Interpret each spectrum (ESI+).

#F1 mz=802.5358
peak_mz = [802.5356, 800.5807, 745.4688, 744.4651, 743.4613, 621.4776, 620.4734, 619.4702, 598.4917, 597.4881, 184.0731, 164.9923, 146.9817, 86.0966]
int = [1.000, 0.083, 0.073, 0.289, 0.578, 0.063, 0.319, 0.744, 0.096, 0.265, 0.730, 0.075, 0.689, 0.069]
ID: Ion formula C44H78NNaO8P+; adduct and structure open. Likely class: Glycerophospholipids. (p = 0.94). Retention time: 627 s.
Peaks: m/z 86.0966 C5H12N+ | m/z 146.9817 C2H5NaO4P+ | m/z 164.9923 C2H7NaO5P+ | m/z 597.4881 C39H65O4+ | m/z 743.4613 C41H69NaO8P+ | m/z 802.5356 precursor

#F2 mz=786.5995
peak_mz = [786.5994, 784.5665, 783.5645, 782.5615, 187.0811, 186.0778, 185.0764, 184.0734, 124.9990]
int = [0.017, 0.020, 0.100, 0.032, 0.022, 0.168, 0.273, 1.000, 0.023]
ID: Lipid: PC 36:2 (C44H84NO8P, [M+H]+). Retention time: 629 s.
Peaks: m/z 184.0734 C5H15NO4P+ | m/z 786.5994 precursor

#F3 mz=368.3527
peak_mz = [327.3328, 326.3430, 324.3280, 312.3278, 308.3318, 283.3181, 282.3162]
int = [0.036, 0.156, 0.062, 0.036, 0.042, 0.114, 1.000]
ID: Ion formula C23H46NO2+; adduct and structure open. (p = 0.99). Retention time: 630 s.
Peaks: m/z 282.3162 C19H40N+ | m/z 308.3318 C21H42N+

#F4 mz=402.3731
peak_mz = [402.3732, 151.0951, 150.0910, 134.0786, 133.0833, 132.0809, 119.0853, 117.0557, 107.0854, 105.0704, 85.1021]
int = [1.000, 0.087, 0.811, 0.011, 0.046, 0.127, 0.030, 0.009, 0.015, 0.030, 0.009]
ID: Ion C27H48NO+, likely [M+H]+ of C27H47NO; structure open. (p = 0.78). Retention time: 632 s.
Peaks: m/z 132.0809 C9H10N+ | m/z 150.0910 C9H12NO+ | m/z 402.3732 precursor
Possible structures for C27H47NO [M+H]+ (probability): N-octadecyl-3-phenylpropanamide, CCCCCCCCCCCCCCCCCCNC(=O)CCc1ccccc1 (18%) | CCCCCCCCCCCCCCCCCCNC(=O)c1ccc(CC)cc1 (in silico) (11%) | something else (71%)

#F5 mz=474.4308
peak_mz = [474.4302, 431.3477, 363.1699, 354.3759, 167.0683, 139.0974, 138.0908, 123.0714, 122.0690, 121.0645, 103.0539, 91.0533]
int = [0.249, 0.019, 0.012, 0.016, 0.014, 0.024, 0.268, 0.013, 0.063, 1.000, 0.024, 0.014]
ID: Ion formula C31H56NO2+; adduct and structure open. Likely class: Phenols. (p = 1.00). Retention time: 634 s.
Peaks: m/z 121.0645 C8H9O+ | m/z 138.0908 C8H12NO+ | m/z 474.4302 precursor

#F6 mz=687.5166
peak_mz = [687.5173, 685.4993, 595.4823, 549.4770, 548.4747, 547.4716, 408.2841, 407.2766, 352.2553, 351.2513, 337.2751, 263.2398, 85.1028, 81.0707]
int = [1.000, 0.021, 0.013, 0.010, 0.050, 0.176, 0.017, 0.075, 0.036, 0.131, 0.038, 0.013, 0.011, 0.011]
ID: No annotation. Retention time: 635 s.

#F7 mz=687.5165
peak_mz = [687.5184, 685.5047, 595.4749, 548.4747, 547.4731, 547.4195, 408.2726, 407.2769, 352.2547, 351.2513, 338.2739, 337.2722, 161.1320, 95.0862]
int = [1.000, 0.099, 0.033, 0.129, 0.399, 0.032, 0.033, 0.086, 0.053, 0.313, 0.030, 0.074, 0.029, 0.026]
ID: No annotation. Retention time: 637 s.

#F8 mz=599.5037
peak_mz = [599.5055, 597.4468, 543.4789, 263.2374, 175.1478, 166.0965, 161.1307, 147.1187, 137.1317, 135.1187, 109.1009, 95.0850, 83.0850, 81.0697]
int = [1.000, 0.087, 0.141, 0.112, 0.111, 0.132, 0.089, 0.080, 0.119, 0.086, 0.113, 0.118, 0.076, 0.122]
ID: Ion formula C39H67O4+; adduct and structure open. (p = 0.92). Retention time: 641 s.
Peaks: m/z 81.0697 C6H9+ | m/z 83.0850 C6H11+ | m/z 95.0850 C7H11+ | m/z 109.1009 C8H13+ | m/z 137.1317 C10H17+ | m/z 175.1478 C13H19+ | m/z 263.2374 C18H31O+ | m/z 543.4789 C36H63O3+ | m/z 599.5055 precursor

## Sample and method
Source given for the study: food metagenome
Mass spectrometer: maXis
Preparation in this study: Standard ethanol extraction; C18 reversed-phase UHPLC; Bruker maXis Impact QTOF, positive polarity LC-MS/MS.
Extract: ethanol
Method: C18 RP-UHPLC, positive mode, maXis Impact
Material: hemp seed
Data set: GFOP - Food - Plate11 grain nut
Tags: Global FoodOmics, GFOP, food, grain, nut, metabolome
